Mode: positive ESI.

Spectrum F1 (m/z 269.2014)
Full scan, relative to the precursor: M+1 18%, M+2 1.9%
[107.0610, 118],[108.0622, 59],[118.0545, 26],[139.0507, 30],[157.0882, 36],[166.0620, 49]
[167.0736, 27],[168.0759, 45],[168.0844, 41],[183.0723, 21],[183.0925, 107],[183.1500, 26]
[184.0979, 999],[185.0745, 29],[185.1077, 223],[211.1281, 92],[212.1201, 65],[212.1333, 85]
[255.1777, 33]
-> Best structure, with high confidence: 6PPD, CC(C)CC(C)Nc1ccc(Nc2ccccc2)cc1 (C18H24N2, [M+H]+). Class: Organonitrogen compounds. tR 0.7 min. Collision energy 20.
Annotated peaks: 185.1077 = C12H13N2+ loss of C6H12; 183.0925 = C12H11N2+ loss of C6H14; 107.0610 = C6H7N2+ loss of C12H18
Candidates for C18H24N2 [M+H]+, with the chance of each: 6PPD, CC(C)CC(C)Nc1ccc(Nc2ccccc2)cc1: 93%; other: 7%

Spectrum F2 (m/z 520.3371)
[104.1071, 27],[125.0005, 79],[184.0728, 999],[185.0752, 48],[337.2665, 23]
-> Level 3: LPC 18:2 | C26H50NO7P | [M+H]+. The chain is known only by its carbons and double bonds. tR 1.6 min. Collision energy 20.
Annotated peaks: 184.0728 = C5H15NO4P+; 125.0005 = C2H6O4P+

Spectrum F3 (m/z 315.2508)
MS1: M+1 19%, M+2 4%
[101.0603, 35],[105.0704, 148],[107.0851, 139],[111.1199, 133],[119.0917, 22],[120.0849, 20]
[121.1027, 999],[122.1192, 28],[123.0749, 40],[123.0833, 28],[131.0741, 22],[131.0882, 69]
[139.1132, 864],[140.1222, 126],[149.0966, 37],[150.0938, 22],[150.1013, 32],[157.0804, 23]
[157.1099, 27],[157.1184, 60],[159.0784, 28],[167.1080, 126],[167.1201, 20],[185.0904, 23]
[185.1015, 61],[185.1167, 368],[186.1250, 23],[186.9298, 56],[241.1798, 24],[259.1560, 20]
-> C18H34O4, [M+H]+: Dibutyl sebacate or an isomer (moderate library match). CCCCOC(=O)CCCCCCCCC(=O)OCCCC. Class: Lipids and lipid-like molecules / Fatty Acyls. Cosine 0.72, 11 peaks. tR 2.3 min. Collision energy 20.
Annotated peaks: 185.1167 = C10H17O3+ loss of C8H18O; 167.1080 = C10H15O2+ loss of C8H20O2; 149.0966 = C10H13O+ loss of C8H22O3; 139.1132 = C9H15O+ loss of C9H20O3; 107.0851 = C8H11+; 105.0704 = C8H9+; 101.0603 = C5H9O2+

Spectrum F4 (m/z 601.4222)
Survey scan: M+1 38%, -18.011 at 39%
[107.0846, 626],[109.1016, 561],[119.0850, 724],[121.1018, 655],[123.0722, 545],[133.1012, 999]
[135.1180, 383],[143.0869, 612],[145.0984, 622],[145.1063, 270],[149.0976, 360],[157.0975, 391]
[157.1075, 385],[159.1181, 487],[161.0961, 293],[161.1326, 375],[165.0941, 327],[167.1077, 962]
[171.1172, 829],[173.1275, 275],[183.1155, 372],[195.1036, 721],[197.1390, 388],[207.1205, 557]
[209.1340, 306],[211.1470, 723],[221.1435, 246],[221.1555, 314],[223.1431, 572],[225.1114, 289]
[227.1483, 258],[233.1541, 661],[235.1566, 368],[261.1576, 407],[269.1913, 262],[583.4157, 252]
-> The ion is C40H57O4+. Class: Prenol lipids. tR 2.5 min. Collision energy 20.
Annotated peaks: 583.4157 = C40H55O3+ loss of H2O; 269.1913 = C19H25O+; 233.1541 = C15H21O2+; 225.1114 = C12H17O4+; 221.1555 = C14H21O2+; 211.1470 = C16H19+; 209.1340 = C16H17+; 195.1036 = C11H15O3+; 183.1155 = C14H15+; 171.1172 = C13H15+; 167.1077 = C10H15O2+; 161.1326 = C12H17+; 161.0961 = C11H13O+; 159.1181 = C12H15+; 149.0976 = C10H13O+; 143.0869 = C11H11+; 135.1180 = C10H15+; 133.1012 = C10H13+; 119.0850 = C9H11+; 109.1016 = C8H13+; 107.0846 = C8H11+
Candidates for C40H56O4 [M+H]+, with the chance of each: 9'-cis-neoxanthin, CC(C=C=C1C(C)(C)CC(O)CC1(C)O)=CC=CC(C)=CC=CC=C(C)C=CC=C(C)C=CC12OC1(C)CC(O)CC2(C)C: 10%; violaxanthin, CC(C=CC=C(C)C=CC12OC1(C)CC(O)CC2(C)C)=CC=CC=C(C)C=CC=C(C)C=CC12OC1(C)CC(O)CC2(C)C: 7%; Nostoxanthin, CC(C=CC=C(C)C=CC1=C(C)CC(O)C(O)C1(C)C)=CC=CC=C(C)C=CC=C(C)C=CC1=C(C)CC(O)C(O)C1(C)C: 5%; beta-Carotene-3,4,3'4'-tetrol, CC(C=CC=C(C)C=CC1=C(C)C(O)C(O)CC1(C)C)=CC=CC=C(C)C=CC=C(C)C=CC1=C(C)C(O)C(O)CC1(C)C: 4%; other: 74%

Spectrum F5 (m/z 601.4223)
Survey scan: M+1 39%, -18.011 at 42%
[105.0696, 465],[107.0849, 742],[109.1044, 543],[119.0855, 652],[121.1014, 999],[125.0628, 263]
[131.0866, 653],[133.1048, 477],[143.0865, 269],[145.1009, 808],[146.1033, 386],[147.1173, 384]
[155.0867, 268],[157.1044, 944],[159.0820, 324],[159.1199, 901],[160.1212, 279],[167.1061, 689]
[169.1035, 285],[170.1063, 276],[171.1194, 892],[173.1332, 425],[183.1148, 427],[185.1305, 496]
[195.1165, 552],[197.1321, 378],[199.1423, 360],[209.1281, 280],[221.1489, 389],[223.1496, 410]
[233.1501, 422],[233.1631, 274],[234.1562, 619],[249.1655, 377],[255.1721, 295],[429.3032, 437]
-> The ion is C40H57O4+. Class: Prenol lipids. tR 2.5 min. Collision energy 20.
Annotated peaks: 429.3032 = C27H41O4+ loss of C13H16; 255.1721 = C18H23O+; 249.1655 = C19H21+; 223.1496 = C17H19+; 197.1321 = C15H17+; 195.1165 = C15H15+; 185.1305 = C14H17+; 183.1148 = C14H15+; 173.1332 = C13H17+; 167.1061 = C10H15O2+; 159.0820 = C11H11O+; 155.0867 = C12H11+; 147.1173 = C11H15+; 145.1009 = C11H13+; 143.0865 = C11H11+; 131.0866 = C10H11+; 119.0855 = C9H11+; 107.0849 = C8H11+; 105.0696 = C8H9+

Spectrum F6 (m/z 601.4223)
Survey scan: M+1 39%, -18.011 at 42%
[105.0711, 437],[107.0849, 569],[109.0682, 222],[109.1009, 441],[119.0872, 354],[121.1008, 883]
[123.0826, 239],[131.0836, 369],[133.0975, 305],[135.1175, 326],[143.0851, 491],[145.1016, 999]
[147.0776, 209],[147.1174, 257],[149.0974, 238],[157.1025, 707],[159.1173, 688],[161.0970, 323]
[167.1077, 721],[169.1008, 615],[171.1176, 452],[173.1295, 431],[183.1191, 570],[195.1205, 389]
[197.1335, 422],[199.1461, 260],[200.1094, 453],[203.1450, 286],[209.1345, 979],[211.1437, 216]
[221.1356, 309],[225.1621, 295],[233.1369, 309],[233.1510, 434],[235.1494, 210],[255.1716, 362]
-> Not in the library, but it fragments like Antheraxanthin (CC(C=CC=C(C)C=CC1=C(C)CC(O)CC1(C)C)=CC=CC=C(C)C=CC=C(C)C=CC12OC1(C)CC(O)CC2(C)C) offset by +15.9949 = +O. So [M+H]+ of C40H56O4. The scaffold is a hypothesis. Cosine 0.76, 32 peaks. tR 2.5 min. Collision energy 20.
Annotated peaks: 235.1494 = C18H19+; 225.1621 = C17H21+; 209.1345 = C16H17+; 203.1450 = C14H19O+; 199.1461 = C15H19+; 197.1335 = C15H17+; 171.1176 = C13H15+; 169.1008 = C13H13+; 161.0970 = C11H13O+; 159.1173 = C12H15+; 157.1025 = C12H13+; 149.0974 = C10H13O+; 147.1174 = C11H15+; 145.1016 = C11H13+; 143.0851 = C11H11+; 135.1175 = C10H15+; 119.0872 = C9H11+; 109.1009 = C8H13+; 107.0849 = C8H11+; 105.0711 = C8H9+

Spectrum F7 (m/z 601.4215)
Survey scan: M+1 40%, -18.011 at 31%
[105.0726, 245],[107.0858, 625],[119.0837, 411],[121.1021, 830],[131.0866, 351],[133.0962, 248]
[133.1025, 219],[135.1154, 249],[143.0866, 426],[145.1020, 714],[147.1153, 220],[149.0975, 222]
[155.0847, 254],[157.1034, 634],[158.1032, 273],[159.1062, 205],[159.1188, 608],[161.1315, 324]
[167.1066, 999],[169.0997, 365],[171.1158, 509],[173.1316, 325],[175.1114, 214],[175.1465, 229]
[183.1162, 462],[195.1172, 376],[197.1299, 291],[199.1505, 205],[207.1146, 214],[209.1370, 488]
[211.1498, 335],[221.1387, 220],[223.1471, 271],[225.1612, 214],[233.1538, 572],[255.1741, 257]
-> Level 3: related to the [M+H]+ ion of Zeaxanthin, CC(C=CC=C(C)C=CC1=C(C)CC(O)CC1(C)C)=CC=CC=C(C)C=CC=C(C)C=CC1=C(C)CC(O)CC1(C)C, with +O2 (+31.9898 Da). Likely C40H56O4, observed as [M+H]+. The formula is firmer than the structure. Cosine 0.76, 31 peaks. tR 2.5 min. Collision energy 20.
Annotated peaks: 233.1538 = C15H21O2+; 225.1612 = C17H21+; 223.1471 = C17H19+; 211.1498 = C16H19+; 207.1146 = C16H15+; 199.1505 = C15H19+; 195.1172 = C15H15+; 183.1162 = C14H15+; 175.1465 = C13H19+; 173.1316 = C13H17+; 171.1158 = C13H15+; 169.0997 = C13H13+; 167.1066 = C10H15O2+; 161.1315 = C12H17+; 147.1153 = C11H15+; 145.1020 = C11H13+; 143.0866 = C11H11+; 135.1154 = C10H15+; 133.1025 = C10H13+; 131.0866 = C10H11+; 119.0837 = C9H11+; 107.0858 = C8H11+

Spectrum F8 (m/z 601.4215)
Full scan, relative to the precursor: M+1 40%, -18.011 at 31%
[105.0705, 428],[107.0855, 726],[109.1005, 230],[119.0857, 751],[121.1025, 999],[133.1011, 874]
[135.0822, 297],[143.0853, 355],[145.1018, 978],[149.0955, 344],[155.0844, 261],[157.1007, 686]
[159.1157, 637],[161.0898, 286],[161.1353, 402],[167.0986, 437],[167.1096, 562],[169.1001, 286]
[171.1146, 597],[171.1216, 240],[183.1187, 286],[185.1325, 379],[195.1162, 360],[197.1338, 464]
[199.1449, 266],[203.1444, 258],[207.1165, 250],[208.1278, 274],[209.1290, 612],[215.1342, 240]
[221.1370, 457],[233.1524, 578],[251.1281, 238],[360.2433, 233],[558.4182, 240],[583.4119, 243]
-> The ion is C40H57O4+. Class: Prenol lipids. tR 2.5 min. Collision energy 20.
Annotated peaks: 583.4119 = C40H55O3+ loss of H2O; 251.1281 = C14H19O4+; 233.1524 = C15H21O2+; 207.1165 = C16H15+; 203.1444 = C14H19O+; 197.1338 = C15H17+; 195.1162 = C15H15+; 185.1325 = C14H17+; 183.1187 = C14H15+; 169.1001 = C13H13+; 159.1157 = C12H15+; 157.1007 = C12H13+; 155.0844 = C12H11+; 149.0955 = C10H13O+; 145.1018 = C11H13+; 143.0853 = C11H11+; 135.0822 = C9H11O+; 133.1011 = C10H13+; 119.0857 = C9H11+; 109.1005 = C8H13+; 107.0855 = C8H11+; 105.0705 = C8H9+

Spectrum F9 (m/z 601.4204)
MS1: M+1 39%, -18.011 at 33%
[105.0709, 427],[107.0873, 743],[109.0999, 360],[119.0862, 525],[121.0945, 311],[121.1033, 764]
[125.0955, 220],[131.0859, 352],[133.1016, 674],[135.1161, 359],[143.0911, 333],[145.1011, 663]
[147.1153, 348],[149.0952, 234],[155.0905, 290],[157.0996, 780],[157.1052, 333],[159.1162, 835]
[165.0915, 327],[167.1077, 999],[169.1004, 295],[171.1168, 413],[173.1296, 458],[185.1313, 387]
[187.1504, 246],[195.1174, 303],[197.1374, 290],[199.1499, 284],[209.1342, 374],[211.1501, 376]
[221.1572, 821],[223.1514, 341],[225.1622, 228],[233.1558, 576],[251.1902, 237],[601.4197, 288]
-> The ion is C40H57O4+. Class: Prenol lipids. tR 2.6 min. Collision energy 20.
Annotated peaks: 601.4197 = C40H57O4+ precursor; 233.1558 = C15H21O2+; 225.1622 = C17H21+; 211.1501 = C16H19+; 209.1342 = C16H17+; 199.1499 = C15H19+; 195.1174 = C15H15+; 187.1504 = C14H19+; 185.1313 = C14H17+; 171.1168 = C13H15+; 169.1004 = C13H13+; 167.1077 = C10H15O2+; 165.0915 = C10H13O2+; 159.1162 = C12H15+; 157.0996 = C12H13+; 149.0952 = C10H13O+; 147.1153 = C11H15+; 145.1011 = C11H13+; 135.1161 = C10H15+; 133.1016 = C10H13+; 131.0859 = C10H11+; 125.0955 = C8H13O+; 119.0862 = C9H11+; 109.0999 = C8H13+; 107.0873 = C8H11+; 105.0709 = C8H9+

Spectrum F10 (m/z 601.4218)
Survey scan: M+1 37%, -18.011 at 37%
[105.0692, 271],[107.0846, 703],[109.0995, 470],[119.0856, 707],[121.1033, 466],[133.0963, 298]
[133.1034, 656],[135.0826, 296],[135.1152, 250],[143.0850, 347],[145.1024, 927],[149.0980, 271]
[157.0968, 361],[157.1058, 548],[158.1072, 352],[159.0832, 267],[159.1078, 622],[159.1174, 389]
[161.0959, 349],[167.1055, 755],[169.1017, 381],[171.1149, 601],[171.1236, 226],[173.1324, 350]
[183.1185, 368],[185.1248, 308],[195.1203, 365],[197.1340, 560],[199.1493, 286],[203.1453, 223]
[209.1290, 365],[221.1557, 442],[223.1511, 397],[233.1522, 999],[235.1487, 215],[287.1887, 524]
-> The ion is C40H57O4+. Class: Prenol lipids. tR 2.6 min. Collision energy 20.
Annotated peaks: 235.1487 = C18H19+; 233.1522 = C15H21O2+; 221.1557 = C14H21O2+; 203.1453 = C14H19O+; 199.1493 = C15H19+; 197.1340 = C15H17+; 183.1185 = C14H15+; 173.1324 = C13H17+; 171.1149 = C13H15+; 169.1017 = C13H13+; 167.1055 = C10H15O2+; 161.0959 = C11H13O+; 159.1174 = C12H15+; 149.0980 = C10H13O+; 145.1024 = C11H13+; 143.0850 = C11H11+; 135.1152 = C10H15+; 119.0856 = C9H11+; 109.0995 = C8H13+; 107.0846 = C8H11+; 105.0692 = C8H9+

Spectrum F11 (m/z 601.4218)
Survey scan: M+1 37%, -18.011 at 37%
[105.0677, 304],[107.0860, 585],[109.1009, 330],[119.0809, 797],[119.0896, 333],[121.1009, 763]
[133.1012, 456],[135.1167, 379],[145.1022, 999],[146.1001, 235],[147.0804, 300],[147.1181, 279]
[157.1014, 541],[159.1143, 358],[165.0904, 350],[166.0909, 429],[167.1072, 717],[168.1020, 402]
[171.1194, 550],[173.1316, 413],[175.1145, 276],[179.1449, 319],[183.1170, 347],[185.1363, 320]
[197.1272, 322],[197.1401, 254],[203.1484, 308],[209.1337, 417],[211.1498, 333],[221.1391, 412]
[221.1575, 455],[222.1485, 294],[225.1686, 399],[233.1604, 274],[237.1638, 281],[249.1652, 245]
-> The ion is C40H57O4+. Class: Prenol lipids. tR 2.6 min. Collision energy 20.
Annotated peaks: 249.1652 = C19H21+; 237.1638 = C18H21+; 211.1498 = C16H19+; 209.1337 = C16H17+; 183.1170 = C14H15+; 179.1449 = C12H19O+; 173.1316 = C13H17+; 167.1072 = C10H15O2+; 165.0904 = C10H13O2+; 157.1014 = C12H13+; 147.1181 = C11H15+; 147.0804 = C10H11O+; 145.1022 = C11H13+; 135.1167 = C10H15+; 133.1012 = C10H13+; 109.1009 = C8H13+; 107.0860 = C8H11+

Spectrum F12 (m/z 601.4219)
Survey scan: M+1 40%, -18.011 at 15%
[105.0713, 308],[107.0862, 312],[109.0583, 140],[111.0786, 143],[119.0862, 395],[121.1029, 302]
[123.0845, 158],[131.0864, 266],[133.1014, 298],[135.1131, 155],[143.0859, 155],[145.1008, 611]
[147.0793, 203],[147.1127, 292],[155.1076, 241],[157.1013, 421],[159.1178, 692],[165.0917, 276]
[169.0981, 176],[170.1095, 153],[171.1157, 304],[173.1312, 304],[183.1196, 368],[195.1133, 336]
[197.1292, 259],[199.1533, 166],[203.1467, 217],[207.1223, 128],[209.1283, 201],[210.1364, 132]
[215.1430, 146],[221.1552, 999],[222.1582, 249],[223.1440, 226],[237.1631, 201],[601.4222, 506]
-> The ion is C40H57O4+. Class: Prenol lipids. tR 2.7 min. Collision energy 20.
Annotated peaks: 601.4222 = C40H57O4+ precursor; 237.1631 = C18H21+; 221.1552 = C14H21O2+; 215.1430 = C15H19O+; 173.1312 = C13H17+; 171.1157 = C13H15+; 165.0917 = C10H13O2+; 159.1178 = C12H15+; 157.1013 = C12H13+; 155.1076 = C9H15O2+; 147.0793 = C10H11O+; 145.1008 = C11H13+; 143.0859 = C11H11+; 133.1014 = C10H13+; 131.0864 = C10H11+; 119.0862 = C9H11+; 111.0786 = C7H11O+; 107.0862 = C8H11+; 105.0713 = C8H9+

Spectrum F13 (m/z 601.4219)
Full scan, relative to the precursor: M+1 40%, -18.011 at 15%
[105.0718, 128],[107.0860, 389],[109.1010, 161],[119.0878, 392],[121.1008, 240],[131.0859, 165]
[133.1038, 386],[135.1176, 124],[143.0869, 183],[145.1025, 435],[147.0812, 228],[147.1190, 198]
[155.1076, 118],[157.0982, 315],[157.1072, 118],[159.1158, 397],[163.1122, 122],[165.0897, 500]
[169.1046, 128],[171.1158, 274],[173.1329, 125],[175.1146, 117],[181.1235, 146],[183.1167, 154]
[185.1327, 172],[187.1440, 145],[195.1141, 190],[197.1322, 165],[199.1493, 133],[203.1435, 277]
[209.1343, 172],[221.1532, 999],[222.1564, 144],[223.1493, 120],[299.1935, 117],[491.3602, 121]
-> The ion is C40H57O4+. Class: Prenol lipids. tR 2.7 min. Collision energy 20.
Annotated peaks: 223.1493 = C17H19+; 221.1532 = C14H21O2+; 209.1343 = C16H17+; 203.1435 = C14H19O+; 199.1493 = C15H19+; 197.1322 = C15H17+; 185.1327 = C14H17+; 183.1167 = C14H15+; 181.1235 = C11H17O2+; 173.1329 = C13H17+; 171.1158 = C13H15+; 165.0897 = C10H13O2+; 163.1122 = C11H15O+; 159.1158 = C12H15+; 155.1076 = C9H15O2+; 147.0812 = C10H11O+; 145.1025 = C11H13+; 143.0869 = C11H11+; 135.1176 = C10H15+; 131.0859 = C10H11+; 109.1010 = C8H13+; 107.0860 = C8H11+; 105.0718 = C8H9+

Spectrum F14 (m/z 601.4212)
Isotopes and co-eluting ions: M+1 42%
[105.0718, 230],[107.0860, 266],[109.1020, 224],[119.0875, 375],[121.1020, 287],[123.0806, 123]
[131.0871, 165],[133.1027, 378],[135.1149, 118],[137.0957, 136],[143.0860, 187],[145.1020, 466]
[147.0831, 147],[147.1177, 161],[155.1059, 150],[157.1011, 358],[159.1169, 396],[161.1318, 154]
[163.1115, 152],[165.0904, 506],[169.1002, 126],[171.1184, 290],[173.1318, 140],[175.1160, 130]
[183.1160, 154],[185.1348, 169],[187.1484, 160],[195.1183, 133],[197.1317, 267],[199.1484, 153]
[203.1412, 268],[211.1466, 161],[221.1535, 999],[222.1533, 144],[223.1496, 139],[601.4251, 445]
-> The ion is C40H57O4+. Class: Prenol lipids. tR 2.7 min. Collision energy 20.
Annotated peaks: 601.4251 = C40H57O4+ precursor; 223.1496 = C17H19+; 221.1535 = C14H21O2+; 211.1466 = C16H19+; 203.1412 = C14H19O+; 199.1484 = C15H19+; 197.1317 = C15H17+; 195.1183 = C15H15+; 187.1484 = C14H19+; 183.1160 = C14H15+; 173.1318 = C13H17+; 171.1184 = C13H15+; 169.1002 = C13H13+; 165.0904 = C10H13O2+; 163.1115 = C11H15O+; 161.1318 = C12H17+; 159.1169 = C12H15+; 157.1011 = C12H13+; 155.1059 = C9H15O2+; 147.1177 = C11H15+; 145.1020 = C11H13+; 143.0860 = C11H11+; 137.0957 = C9H13O+; 133.1027 = C10H13+; 131.0871 = C10H11+; 123.0806 = C8H11O+; 119.0875 = C9H11+; 109.1020 = C8H13+; 107.0860 = C8H11+

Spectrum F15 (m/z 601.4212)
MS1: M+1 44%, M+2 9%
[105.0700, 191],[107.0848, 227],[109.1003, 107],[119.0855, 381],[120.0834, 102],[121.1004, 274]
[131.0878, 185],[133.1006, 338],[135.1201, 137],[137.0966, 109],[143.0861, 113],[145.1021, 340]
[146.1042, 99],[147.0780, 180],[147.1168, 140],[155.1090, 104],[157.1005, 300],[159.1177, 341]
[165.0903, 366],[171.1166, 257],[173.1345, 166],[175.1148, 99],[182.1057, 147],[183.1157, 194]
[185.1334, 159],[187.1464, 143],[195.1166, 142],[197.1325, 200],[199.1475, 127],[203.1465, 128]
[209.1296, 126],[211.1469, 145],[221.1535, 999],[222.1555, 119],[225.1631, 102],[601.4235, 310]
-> The ion is C40H57O4+. Class: Prenol lipids. tR 2.7 min. Collision energy 20.
Annotated peaks: 601.4235 = C40H57O4+ precursor; 225.1631 = C17H21+; 221.1535 = C14H21O2+; 211.1469 = C16H19+; 199.1475 = C15H19+; 197.1325 = C15H17+; 195.1166 = C15H15+; 187.1464 = C14H19+; 185.1334 = C14H17+; 183.1157 = C14H15+; 173.1345 = C13H17+; 171.1166 = C13H15+; 165.0903 = C10H13O2+; 159.1177 = C12H15+; 157.1005 = C12H13+; 147.1168 = C11H15+; 145.1021 = C11H13+; 143.0861 = C11H11+; 137.0966 = C9H13O+; 133.1006 = C10H13+; 119.0855 = C9H11+; 109.1003 = C8H13+; 107.0848 = C8H11+; 105.0700 = C8H9+

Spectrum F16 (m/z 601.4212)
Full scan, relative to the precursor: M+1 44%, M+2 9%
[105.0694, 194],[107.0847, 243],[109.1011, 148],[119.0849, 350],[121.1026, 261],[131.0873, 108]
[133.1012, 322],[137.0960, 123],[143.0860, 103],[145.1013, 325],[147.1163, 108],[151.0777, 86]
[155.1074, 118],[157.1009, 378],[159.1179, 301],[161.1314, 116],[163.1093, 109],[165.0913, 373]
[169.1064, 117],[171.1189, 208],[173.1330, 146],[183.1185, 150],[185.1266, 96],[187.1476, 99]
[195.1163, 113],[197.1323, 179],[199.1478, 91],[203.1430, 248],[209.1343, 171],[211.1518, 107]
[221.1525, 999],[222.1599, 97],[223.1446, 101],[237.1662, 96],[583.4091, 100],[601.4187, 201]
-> The ion is C40H57O4+. Class: Prenol lipids. tR 2.7 min. Collision energy 20.
Annotated peaks: 601.4187 = C40H57O4+ precursor; 583.4091 = C40H55O3+ loss of H2O; 237.1662 = C18H21+; 221.1525 = C14H21O2+; 209.1343 = C16H17+; 203.1430 = C14H19O+; 199.1478 = C15H19+; 197.1323 = C15H17+; 195.1163 = C15H15+; 187.1476 = C14H19+; 183.1185 = C14H15+; 173.1330 = C13H17+; 171.1189 = C13H15+; 165.0913 = C10H13O2+; 161.1314 = C12H17+; 159.1179 = C12H15+; 157.1009 = C12H13+; 155.1074 = C9H15O2+; 147.1163 = C11H15+; 145.1013 = C11H13+; 143.0860 = C11H11+; 137.0960 = C9H13O+; 133.1012 = C10H13+; 131.0873 = C10H11+; 119.0849 = C9H11+; 109.1011 = C8H13+; 107.0847 = C8H11+; 105.0694 = C8H9+

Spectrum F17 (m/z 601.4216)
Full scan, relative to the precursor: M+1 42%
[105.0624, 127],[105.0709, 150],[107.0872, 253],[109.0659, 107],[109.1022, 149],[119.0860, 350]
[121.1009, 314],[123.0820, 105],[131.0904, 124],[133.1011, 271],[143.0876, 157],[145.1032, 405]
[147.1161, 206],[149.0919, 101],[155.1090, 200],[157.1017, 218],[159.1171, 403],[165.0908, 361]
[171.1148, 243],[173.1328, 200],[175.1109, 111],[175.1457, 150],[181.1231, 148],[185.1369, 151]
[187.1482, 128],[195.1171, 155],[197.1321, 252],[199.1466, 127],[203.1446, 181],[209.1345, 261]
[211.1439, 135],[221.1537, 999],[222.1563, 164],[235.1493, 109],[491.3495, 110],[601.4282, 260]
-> The ion is C40H57O4+. Class: Prenol lipids. tR 2.7 min. Collision energy 20.
Annotated peaks: 601.4282 = C40H57O4+ precursor; 491.3495 = C33H47O3+ loss of C7H10O; 235.1493 = C18H19+; 221.1537 = C14H21O2+; 209.1345 = C16H17+; 203.1446 = C14H19O+; 199.1466 = C15H19+; 197.1321 = C15H17+; 195.1171 = C15H15+; 187.1482 = C14H19+; 181.1231 = C11H17O2+; 175.1109 = C12H15O+; 173.1328 = C13H17+; 165.0908 = C10H13O2+; 159.1171 = C12H15+; 157.1017 = C12H13+; 147.1161 = C11H15+; 133.1011 = C10H13+; 123.0820 = C8H11O+; 119.0860 = C9H11+; 109.1022 = C8H13+; 109.0659 = C7H9O+; 107.0872 = C8H11+; 105.0709 = C8H9+

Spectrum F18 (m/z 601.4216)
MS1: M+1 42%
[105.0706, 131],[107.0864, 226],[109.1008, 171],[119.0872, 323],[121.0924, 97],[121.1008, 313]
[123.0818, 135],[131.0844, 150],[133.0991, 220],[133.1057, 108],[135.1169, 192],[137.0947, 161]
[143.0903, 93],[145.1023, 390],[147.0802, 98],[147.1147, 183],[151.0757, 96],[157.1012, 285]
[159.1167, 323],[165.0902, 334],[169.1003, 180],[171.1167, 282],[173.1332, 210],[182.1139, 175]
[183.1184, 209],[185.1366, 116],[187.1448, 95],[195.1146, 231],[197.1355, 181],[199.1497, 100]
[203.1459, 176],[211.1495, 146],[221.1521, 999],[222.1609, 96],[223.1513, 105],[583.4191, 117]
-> The ion is C40H57O4+. Class: Prenol lipids. tR 2.7 min. Collision energy 20.
Annotated peaks: 583.4191 = C40H55O3+ loss of H2O; 221.1521 = C14H21O2+; 211.1495 = C16H19+; 199.1497 = C15H19+; 195.1146 = C15H15+; 183.1184 = C14H15+; 173.1332 = C13H17+; 171.1167 = C13H15+; 169.1003 = C13H13+; 165.0902 = C10H13O2+; 159.1167 = C12H15+; 157.1012 = C12H13+; 151.0757 = C9H11O2+; 147.0802 = C10H11O+; 145.1023 = C11H13+; 137.0947 = C9H13O+; 135.1169 = C10H15+; 131.0844 = C10H11+; 123.0818 = C8H11O+; 119.0872 = C9H11+; 109.1008 = C8H13+; 107.0864 = C8H11+; 105.0706 = C8H9+

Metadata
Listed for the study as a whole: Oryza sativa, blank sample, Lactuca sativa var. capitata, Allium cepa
Instrument: Waters Xevo G2 Q-Tof
This injection: growth med: soil (promix and vermiculite); tissue: leaf, stem; organism: Allium tuberosum
Dataset: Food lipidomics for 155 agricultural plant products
